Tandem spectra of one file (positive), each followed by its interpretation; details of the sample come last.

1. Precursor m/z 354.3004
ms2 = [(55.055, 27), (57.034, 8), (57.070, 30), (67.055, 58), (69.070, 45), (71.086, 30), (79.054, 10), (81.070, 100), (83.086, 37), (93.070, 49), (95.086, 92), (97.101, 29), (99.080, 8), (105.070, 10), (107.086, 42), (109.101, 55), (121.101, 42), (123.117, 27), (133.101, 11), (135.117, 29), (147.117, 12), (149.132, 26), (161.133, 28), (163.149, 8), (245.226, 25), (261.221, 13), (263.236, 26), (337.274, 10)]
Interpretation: Composition C21H40NO3+; not identified further. Elutes at 7.3 min.
Fragment ions: 55.055 C4H7+; 57.034 C3H5O+; 57.070 C4H9+; 67.055 C5H7+; 69.070 C5H9+; 71.086 C5H11+; 79.054 C6H7+; 81.070 C6H9+; 83.086 C6H11+; 93.070 C7H9+; 95.086 C7H11+; 97.101 C7H13+; 99.080 C6H11O+; 105.070 C8H9+; 107.086 C8H11+; 109.101 C8H13+; 121.101 C9H13+; 123.117 C9H15+; 133.101 C10H13+; 135.117 C10H15+; 147.117 C11H15+; 149.132 C11H17+; 161.133 C12H17+; 163.149 C12H19+; 245.226 C18H29+; 261.221 C18H29O+; 263.236 C18H31O+; 337.274 C21H37O3+

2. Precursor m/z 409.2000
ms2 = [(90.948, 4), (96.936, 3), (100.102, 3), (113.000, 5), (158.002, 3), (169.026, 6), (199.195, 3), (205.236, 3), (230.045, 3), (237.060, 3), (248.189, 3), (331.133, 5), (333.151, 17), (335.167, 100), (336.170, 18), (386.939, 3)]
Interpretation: No annotation. Elutes at 7.3 min.

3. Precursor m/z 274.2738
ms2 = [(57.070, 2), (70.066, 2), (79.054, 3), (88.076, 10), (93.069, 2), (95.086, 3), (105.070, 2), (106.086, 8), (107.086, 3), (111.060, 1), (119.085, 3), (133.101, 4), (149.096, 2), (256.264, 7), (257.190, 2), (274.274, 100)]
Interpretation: Composition C16H36NO2+; not identified further. Elutes at 7.3 min.
Fragment ions: 57.070 C4H9+; 79.054 C6H7+; 93.069 C7H9+; 95.086 C7H11+; 107.086 C8H11+; 256.264 C16H34NO+; 274.274 C16H36NO2+ precursor

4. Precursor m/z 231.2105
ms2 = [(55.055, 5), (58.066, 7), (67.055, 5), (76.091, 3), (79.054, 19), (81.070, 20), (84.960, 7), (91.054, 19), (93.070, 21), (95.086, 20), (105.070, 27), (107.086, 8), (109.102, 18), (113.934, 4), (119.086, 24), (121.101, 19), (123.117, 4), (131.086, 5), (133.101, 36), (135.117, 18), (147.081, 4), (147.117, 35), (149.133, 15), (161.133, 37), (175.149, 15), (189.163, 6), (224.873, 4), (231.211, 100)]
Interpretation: Composition C17H27+; not identified further. Elutes at 7.3 min.
Fragment ions: 55.055 C4H7+; 67.055 C5H7+; 79.054 C6H7+; 81.070 C6H9+; 91.054 C7H7+; 93.070 C7H9+; 95.086 C7H11+; 105.070 C8H9+; 107.086 C8H11+; 109.102 C8H13+; 119.086 C9H11+; 121.101 C9H13+; 123.117 C9H15+; 131.086 C10H11+; 133.101 C10H13+; 135.117 C10H15+; 147.117 C11H15+; 149.133 C11H17+; 161.133 C12H17+; 175.149 C13H19+; 189.163 C14H21+; 231.211 C17H27+ precursor

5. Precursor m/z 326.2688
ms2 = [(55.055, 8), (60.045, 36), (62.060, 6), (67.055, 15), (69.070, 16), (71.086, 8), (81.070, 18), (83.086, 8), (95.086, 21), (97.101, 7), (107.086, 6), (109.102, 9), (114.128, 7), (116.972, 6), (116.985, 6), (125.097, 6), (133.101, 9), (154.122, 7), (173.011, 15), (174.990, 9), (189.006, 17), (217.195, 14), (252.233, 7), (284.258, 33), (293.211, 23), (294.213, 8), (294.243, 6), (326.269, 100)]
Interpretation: Composition C19H36NO3+; not identified further. Elutes at 7.4 min.
Fragment ions: 55.055 C4H7+; 60.045 C2H6NO+; 62.060 C2H8NO+; 67.055 C5H7+; 69.070 C5H9+; 71.086 C5H11+; 81.070 C6H9+; 83.086 C6H11+; 95.086 C7H11+; 97.101 C7H13+; 107.086 C8H11+; 109.102 C8H13+; 114.128 C7H16N+; 125.097 C8H13O+; 133.101 C10H13+; 154.122 C9H16NO+; 217.195 C16H25+; 252.233 C16H30NO+; 284.258 C17H34NO2+; 294.243 C18H32NO2+; 326.269 C19H36NO3+ precursor

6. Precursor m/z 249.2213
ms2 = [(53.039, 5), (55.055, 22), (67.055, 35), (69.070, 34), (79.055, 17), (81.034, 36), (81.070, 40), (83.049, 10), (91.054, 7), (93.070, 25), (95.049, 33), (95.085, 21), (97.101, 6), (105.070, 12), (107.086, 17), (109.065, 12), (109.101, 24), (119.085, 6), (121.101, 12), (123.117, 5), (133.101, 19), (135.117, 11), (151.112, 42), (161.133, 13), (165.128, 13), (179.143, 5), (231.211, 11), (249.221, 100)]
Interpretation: Composition C17H29O+; not identified further. Elutes at 7.4 min.
Fragment ions: 53.039 C4H5+; 55.055 C4H7+; 67.055 C5H7+; 69.070 C5H9+; 79.055 C6H7+; 81.034 C5H5O+; 81.070 C6H9+; 83.049 C5H7O+; 91.054 C7H7+; 93.070 C7H9+; 95.049 C6H7O+; 95.085 C7H11+; 97.101 C7H13+; 105.070 C8H9+; 107.086 C8H11+; 109.065 C7H9O+; 109.101 C8H13+; 119.085 C9H11+; 121.101 C9H13+; 123.117 C9H15+; 133.101 C10H13+; 135.117 C10H15+; 151.112 C10H15O+; 161.133 C12H17+; 165.128 C11H17O+; 179.143 C12H19O+; 231.211 C17H27+; 249.221 C17H29O+ precursor

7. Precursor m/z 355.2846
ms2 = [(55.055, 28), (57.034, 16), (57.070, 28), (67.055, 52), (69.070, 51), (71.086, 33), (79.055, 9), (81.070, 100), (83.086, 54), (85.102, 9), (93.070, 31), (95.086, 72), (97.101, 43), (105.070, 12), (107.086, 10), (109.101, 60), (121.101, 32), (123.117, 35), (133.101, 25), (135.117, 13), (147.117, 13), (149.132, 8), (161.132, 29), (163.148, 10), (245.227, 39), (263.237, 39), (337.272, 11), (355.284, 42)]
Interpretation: Composition C21H39O4+; not identified further. Elutes at 7.5 min.
Fragment ions: 55.055 C4H7+; 57.034 C3H5O+; 57.070 C4H9+; 67.055 C5H7+; 69.070 C5H9+; 71.086 C5H11+; 79.055 C6H7+; 81.070 C6H9+; 83.086 C6H11+; 85.102 C6H13+; 93.070 C7H9+; 95.086 C7H11+; 97.101 C7H13+; 105.070 C8H9+; 107.086 C8H11+; 109.101 C8H13+; 121.101 C9H13+; 123.117 C9H15+; 133.101 C10H13+; 135.117 C10H15+; 147.117 C11H15+; 149.132 C11H17+; 161.132 C12H17+; 163.148 C12H19+; 245.227 C18H29+; 263.237 C18H31O+; 355.284 C21H39O4+ precursor

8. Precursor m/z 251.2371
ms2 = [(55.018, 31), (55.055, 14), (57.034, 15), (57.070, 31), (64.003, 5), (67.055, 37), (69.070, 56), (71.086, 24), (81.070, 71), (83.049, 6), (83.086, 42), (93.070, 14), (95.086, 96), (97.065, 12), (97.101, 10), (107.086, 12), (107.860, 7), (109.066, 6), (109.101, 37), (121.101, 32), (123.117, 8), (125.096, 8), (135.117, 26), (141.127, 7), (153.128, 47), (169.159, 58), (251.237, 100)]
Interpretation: Composition C17H31O+; not identified further. Elutes at 7.7 min.
Fragment ions: 55.018 C3H3O+; 55.055 C4H7+; 57.034 C3H5O+; 57.070 C4H9+; 67.055 C5H7+; 69.070 C5H9+; 71.086 C5H11+; 81.070 C6H9+; 83.049 C5H7O+; 83.086 C6H11+; 93.070 C7H9+; 95.086 C7H11+; 97.065 C6H9O+; 97.101 C7H13+; 107.086 C8H11+; 109.066 C7H9O+; 109.101 C8H13+; 121.101 C9H13+; 123.117 C9H15+; 125.096 C8H13O+; 135.117 C10H15+; 141.127 C9H17O+; 153.128 C10H17O+; 169.159 C11H21O+; 251.237 C17H31O+ precursor

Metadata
Species: Mus musculus
MS platform: Q Exactive
Extract: methanol-water (1:1)
Material: ileum
Method: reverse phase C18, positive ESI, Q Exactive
Project: ABX 3D Mouse Plates 1-16
